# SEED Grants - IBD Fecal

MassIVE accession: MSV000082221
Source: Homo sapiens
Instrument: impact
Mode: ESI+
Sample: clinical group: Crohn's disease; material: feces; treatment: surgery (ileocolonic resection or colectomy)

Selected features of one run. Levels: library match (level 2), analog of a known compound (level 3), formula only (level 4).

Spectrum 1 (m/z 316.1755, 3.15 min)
97.027	68 = C5H5O2+
109.028	40 = C6H5O2+
137.095	51 = C9H13O+
138.127	101 = C9H16N+
154.122	260
166.122	827 = C10H16NO+
167.124	83
178.122	61 = C11H16NO+
234.148	53 = C14H20NO2+
250.143	129 = C14H20NO3+
262.143	1000 = C15H20NO3+
263.147	131
280.154	230 = C15H22NO4+
298.165	68 = C15H24NO5+
What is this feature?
C15H26NO6+; most likely C15H25NO6 as [M+H]+. No structure assigned.
Chance of each structure for C15H25NO6 [M+H]+: 0.15 O=C(CN1CC2(CCCCC2)CC1=O)C(O)C(O)C(O)CO (in silico); 0.85 not listed

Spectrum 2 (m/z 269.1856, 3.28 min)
95.086	39
109.102	39
137.096	61 = C9H13O+
138.126	220 = C9H16N+
154.122	1000
155.126	120
166.122	759 = C10H16NO+
167.126	79
192.136	116 = C12H18NO+
209.165	43 = C12H21N2O+
220.133	39
250.143	46
252.159	684 = C14H22NO3+
253.159	70
269.186	73 = C14H25N2O3+ precursor
Identity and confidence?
C14H25N2O3+; most likely C14H24N2O3 as [M+H]+. No structure assigned.

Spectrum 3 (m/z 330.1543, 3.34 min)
95.083	30
97.027	164 = C5H5O2+
137.096	59 = C9H13O+
138.127	204 = C9H16N+
154.122	520
155.123	38
166.122	1000 = C10H16NO+
167.125	95
192.138	73 = C12H18NO+
208.130	47
248.127	104 = C14H18NO3+
250.143	65 = C14H20NO3+
276.122	57 = C15H18NO4+
294.133	574 = C15H20NO5+
295.136	83
312.143	73 = C15H22NO6+
Annotation?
Composition C15H24NO7+; not identified further.

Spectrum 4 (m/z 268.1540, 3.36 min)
95.085	51 = C7H11+
97.027	253 = C5H5O2+
109.100	72 = C8H13+
114.055	49 = C5H8NO2+
137.097	76
138.126	282 = C9H16N+
154.122	756
155.122	37
166.122	1000 = C10H16NO+
167.124	91
180.134	41
196.133	46 = C11H18NO2+
204.136	33
208.134	97 = C12H18NO2+
209.134	39
222.146	54 = C13H20NO2+
232.132	176 = C14H18NO2+
233.134	43
250.143	675 = C14H20NO3+
251.148	105
252.158	38
268.155	31 = C14H22NO4+ precursor
Annotation?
C14H22NO4+; most likely C14H21NO4 as [M+H]+. No structure assigned.

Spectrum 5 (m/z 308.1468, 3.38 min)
107.049	17 = C7H7O+
136.075	36 = C8H10NO+
137.094	16
138.089	29 = C6H13NNaO+
138.127	46 = C9H16N+
152.068	26
154.122	44
155.029	17 = C5H8NaO4+
164.070	43 = C9H10NO2+
166.086	19 = C9H12NO2+
166.122	182 = C10H16NO+
167.125	28
248.126	112
249.127	22
261.099	57
262.101	19
270.141	17
272.124	33
288.158	41
289.161	20
290.135	17 = C14H21NNaO4+
291.141	17
308.147	1000 = C14H23NNaO5+ precursor
What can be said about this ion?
C14H23NNaO5+; most likely C14H23NO5 as [M+Na]+. No structure assigned. Another ion of the same compound would help confirm this.

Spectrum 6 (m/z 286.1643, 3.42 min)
95.085	39
97.028	213 = C5H5O2+
109.099	54 = C8H13+
137.094	56 = C9H13O+
138.125	110
154.122	593
155.125	33
166.122	993 = C10H16NO+
167.125	83
196.132	59 = C11H18NO2+
204.138	40
208.132	63 = C12H18NO2+
232.134	149 = C14H18NO2+
250.143	1000 = C14H20NO3+
251.147	110
268.153	53 = C14H22NO4+
Identity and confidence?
C14H24NO5+; most likely C14H23NO5 as [M+H]+. No structure assigned.

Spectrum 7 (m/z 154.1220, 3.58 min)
67.054	36 = C5H7+
72.044	14 = C3H6NO+
91.054	24 = C7H7+
93.069	50 = C7H9+
95.085	348 = C7H11+
96.088	30
109.100	25 = C8H13+
112.111	23 = C7H14N+
119.085	14 = C9H11+
154.122	1000
Which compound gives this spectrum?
Gabapentin-lactam, C9H15NO, [M+H]+, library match (level 2). SMILES O=C1CC2(CCCCC2)CN1

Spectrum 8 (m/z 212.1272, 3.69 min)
95.086	229 = C7H11+
109.100	155 = C8H13+
112.111	53 = C7H14N+
136.111	56 = C9H14N+
137.097	148
138.127	772 = C9H16N+
154.122	787
155.124	53
166.121	1000 = C10H16NO+
167.125	91
200.114	133
Which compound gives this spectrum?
Best ion formula, uncertain: C11H18NO3+.
Chance of each structure for C11H17NO3 [M+H]+: 0.30 2-(3-oxo-2-azaspiro[4.5]decan-2-yl)acetic acid, O=C(O)CN1CC2(CCCCC2)CC1=O; 0.70 not listed

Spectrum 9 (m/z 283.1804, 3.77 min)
72.081	169 = C4H10N+
111.044	47
138.127	34
154.122	98
166.122	106 = C10H16NO+
196.074	66 = C13H10NO+
209.084	362
210.090	134
211.099	532
212.104	182
224.107	1000 = C15H14NO+
225.109	103
236.106	33
238.120	32
246.148	63
252.137	106 = C17H18NO+
264.160	84
Identity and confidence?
C18H23N2O+; most likely C18H22N2O as [M+H]+. No structure assigned. Class: Benzazepines.
Chance of each structure for C18H22N2O [M+H]+: 0.45 CNCCCN1c2ccccc2CCc2cc(O)ccc21; 0.05 CNCCCN1c2ccccc2CCc2ccc(O)cc21 (in silico); 0.50 not listed

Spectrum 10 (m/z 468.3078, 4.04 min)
109.102	38
110.071	316 = C5H8N3+
111.074	53
121.099	40
154.124	51
156.076	263 = C6H10N3O2+
180.102	61 = C10H14NO2+
280.154	45 = C15H22NO4+
292.092	36
298.167	54
348.203	126
422.303	234 = C23H40N3O4+
423.308	67
424.318	40 = C23H42N3O4+
468.307	1000 = C24H42N3O6+ precursor
Which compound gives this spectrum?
C24H42N3O6+; most likely C24H41N3O6 as [M+H]+. No structure assigned.

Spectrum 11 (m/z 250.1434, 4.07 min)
91.053	14 = C7H7+
93.071	20 = C7H9+
95.084	47 = C7H11+
109.101	31 = C8H13+
110.060	19 = C6H8NO+
114.054	62 = C5H8NO2+
119.081	21
123.079	21 = C8H11O+
124.037	12 = C6H6NO2+
137.096	85 = C9H13O+
138.128	21 = C9H16N+
152.105	16
154.123	66
162.127	16 = C11H16N+
166.123	26 = C10H16NO+
180.137	178 = C11H18NO+
190.120	27 = C12H16NO+
192.139	34 = C12H18NO+
194.151	44 = C12H20NO+
204.138	53 = C13H18NO+
205.137	15
208.134	88 = C12H18NO2+
209.135	13
222.148	151 = C13H20NO2+
223.151	18
232.132	135 = C14H18NO2+
233.134	13
250.143	1000 = C14H20NO3+ precursor
Identity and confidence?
Formula only (level 4): ion C14H20NO3+; adduct uncertain.

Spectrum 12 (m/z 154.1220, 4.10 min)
67.054	83 = C5H7+
93.069	34 = C7H9+
95.085	358 = C7H11+
96.089	38
109.099	28
112.112	34 = C7H14N+
154.122	1000
Best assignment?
[M+H]+, C9H15NO, O=C1CC2(CCCCC2)CN1, Gabapentin-lactam [level 2]

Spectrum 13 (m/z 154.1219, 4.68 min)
91.054	43 = C7H7+
93.071	39 = C7H9+
95.084	347 = C7H11+
112.112	100 = C7H14N+
119.083	44
154.121	1000
Annotation?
C9H16NO+; most likely C9H15NO as [M+H]+. No structure assigned.
Chance of each structure for C9H15NO [M+H]+: 0.14 Gabapentin-lactam, O=C1CC2(CCCCC2)CN1; 0.86 not listed

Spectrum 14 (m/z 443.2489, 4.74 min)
290.136	679
291.139	124
413.241	64 = C22H34N2NaO4+
425.246	86
441.275	47
443.254	1000 = C23H36N2NaO5+ precursor
What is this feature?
Composition C23H36N2NaO5+; not identified further. Another ion of the same compound would help confirm this.

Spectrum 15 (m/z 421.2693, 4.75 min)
109.100	36
138.127	135 = C9H16N+
154.121	109
166.122	1000 = C10H16NO+
167.126	88
208.135	39
210.150	40 = C12H20NO2+
220.134	89 = C13H18NO2+
222.148	53 = C13H20NO2+
232.132	131 = C14H18NO2+
250.142	171 = C14H20NO3+
268.152	52 = C14H22NO4+
331.236	109 = C20H31N2O2+
332.241	31
385.248	33
403.259	48 = C23H35N2O4+
419.234	32
421.268	44 = C23H37N2O5+ precursor
Which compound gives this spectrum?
Composition C23H37N2O5+; not identified further.

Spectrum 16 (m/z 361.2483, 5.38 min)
137.095	32
138.126	36
166.123	343 = C10H16NO+
180.138	95 = C11H18NO+
190.122	44 = C12H16NO+
208.133	1000 = C12H18NO2+
209.136	115
361.248	171 = C21H33N2O3+ precursor
What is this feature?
C21H33N2O3+; most likely C21H32N2O3 as [M+H]+. No structure assigned.
Chance of each structure for C21H32N2O3 [M+H]+: 0.13 O=C(CN1CC2(CCCCC2)CC1=O)CN1CC2(CCCCC2)CC1=O (in silico); 0.87 not listed

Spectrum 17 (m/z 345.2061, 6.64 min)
105.068	82
119.085	257 = C9H11+
123.040	212
137.059	150
147.077	74
161.059	163
161.095	133 = C11H13O+
165.089	99 = C10H13O2+
187.075	278 = C12H11O2+
193.121	798 = C12H17O2+
194.124	133
207.139	141
217.121	88 = C14H17O2+
228.115	80
229.121	221 = C15H17O2+
229.158	80
231.137	217 = C15H19O2+
235.166	115
243.140	87
257.118	75 = C16H17O3+
257.155	223
271.210	76
281.190	103
299.201	1000 = C20H27O2+
300.203	282
327.194	473 = C21H27O3+
328.206	118
345.205	199 = C21H29O4+ precursor
Annotation?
Level 3: C21H28O4 | [M+H]+ | 11-Nor-9-carboxy-.DELTA.9-THC or isomer | CCCCCc1cc(O)c2c(c1)OC(C)(C)C1CCC(C(=O)O)=CC21. Compound class: Benzopyrans.
